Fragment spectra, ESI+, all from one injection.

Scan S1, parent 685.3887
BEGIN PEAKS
685.3897, 100 [C33H54N6NaO8+ precursor]
622.0381, 2
574.3162, 1 [C27H45N5NaO7+ (C6H9NO lost)]
573.3098, 10
572.3041, 31
526.3040, 5
460.2215, 2
459.2256, 8
364.2187, 2
245.1280, 2
244.1249, 2
230.1593, 1
229.1535, 9 [C11H21N2O3+]
211.1400, 2
197.1258, 2 [C8H18N2NaO2+]
189.0835, 1 [C5H14N2NaO4+]
187.1078, 2
183.1488, 3 [C10H19N2O+]
END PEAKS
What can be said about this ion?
Ion C33H54N6NaO8+, likely [M+Na]+ of C33H54N6O8; structure open. Likely class: Polypeptides. This ion alone may not settle the call. Estimated probability 0.91. Retention 367 s.

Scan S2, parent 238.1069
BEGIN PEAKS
192.1026, 3
121.0812, 13
120.0787, 100
104.0566, 3
103.0529, 11 [C8H7+ (C4H9NO4 lost)]
END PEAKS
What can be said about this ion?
Composition C12H16NO4+; not identified further. Estimated probability 1.00. Retention 369 s.

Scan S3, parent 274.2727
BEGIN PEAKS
274.2723, 100 [C16H36NO2+ precursor]
258.2678, 1
257.2617, 2
256.2627, 18 [C16H34NO+ (H2O lost)]
230.2456, 2 [C14H32NO+ (C2H4O lost)]
213.2369, 1
212.2439, 1
202.0876, 2
198.0573, 1
194.0625, 1
186.0971, 1
184.0716, 4
168.0785, 2
155.0700, 1
130.0669, 1
120.0813, 1
106.0853, 7
102.0901, 3
END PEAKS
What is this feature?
Composition C16H36NO2+; not identified further. Likely class: Fatty Acyls. Estimated probability 1.00. Retention 371 s.

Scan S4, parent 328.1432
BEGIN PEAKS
328.1429, 40 [C21H18N3O+ precursor]
314.1214, 22
313.1203, 100 [C20H15N3O+•]
312.1197, 3
311.1154, 6 [C21H15N2O+ (NH3 lost)]
310.1338, 4
285.1341, 6
283.1214, 7 [C20H15N2+ (CH3NO lost)]
259.1206, 6 [C18H15N2+ (C3H3NO lost)]
211.0871, 12 [C13H11N2O+ (C8H7N lost)]
185.0724, 3
184.0759, 8 [C12H10NO+ (C9H8N2 lost)]
183.0900, 19 [C12H11N2+ (C9H7NO lost)]
170.0569, 3
158.0951, 4 [C11H12N+ (C10H6N2O lost)]
144.0454, 3
143.0586, 12
130.0621, 3
END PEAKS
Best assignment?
Ion C21H18N3O+, likely [M+H]+ of C21H17N3O; structure open. Likely class: Indoles and derivatives. Estimated probability 0.97. Retention 373 s.
Chance of each structure for C21H17N3O [M+H]+: CC1(c2c[nH]c3ccccc23)C=C(O)C(c2c[nH]c3ccccc23)=N1 (in silico) 0.08 | CC1N=C(c2c[nH]c3ccccc23)C=C1c1c(O)[nH]c2ccccc12 (in silico) 0.04 | CC1(c2c[nH]c3ccccc23)CC(c2c[nH]c3ccccc23)=NC1=O (in silico) 0.04 | not listed 0.84

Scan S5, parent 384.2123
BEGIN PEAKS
338.2063, 3
268.1328, 3
267.1336, 32 [C13H19N2O4+ (C5H11NO2 lost)]
251.1155, 5
250.1145, 23
239.1350, 5
216.1415, 13
215.1379, 100 [C10H19N2O3+ (C8H11NO3 lost)]
197.1244, 3
194.0472, 11
183.0493, 5
182.0470, 45 [C11H6N2O+•]
170.0802, 4
169.1334, 8 [C9H17N2O+]
155.0801, 4 [C7H11N2O2+]
142.0889, 9
138.0524, 3
130.0665, 3
END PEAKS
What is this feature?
Ion C18H30N3O6+, likely [M+H]+ of C18H29N3O6; structure open. Estimated probability 0.95. Retention 386 s.

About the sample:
Species: Cutibacterium acnes and Staphylococcus aureus
MS platform: maXis
Preparation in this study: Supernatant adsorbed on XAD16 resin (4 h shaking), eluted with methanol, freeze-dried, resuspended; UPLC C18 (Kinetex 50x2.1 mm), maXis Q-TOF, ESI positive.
Run details: setting: anaerobic culture; medium: BHI liquid medium; material: culture supernatant XAD16 extract; method: C18 reversed phase, ESI positive, maXis Q-TOF; treatment: coculture; strain: KPA171202 and JE2
Dataset: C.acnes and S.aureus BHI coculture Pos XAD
Keywords: S. aureus, C. acnes, Coculture, skin microorganism
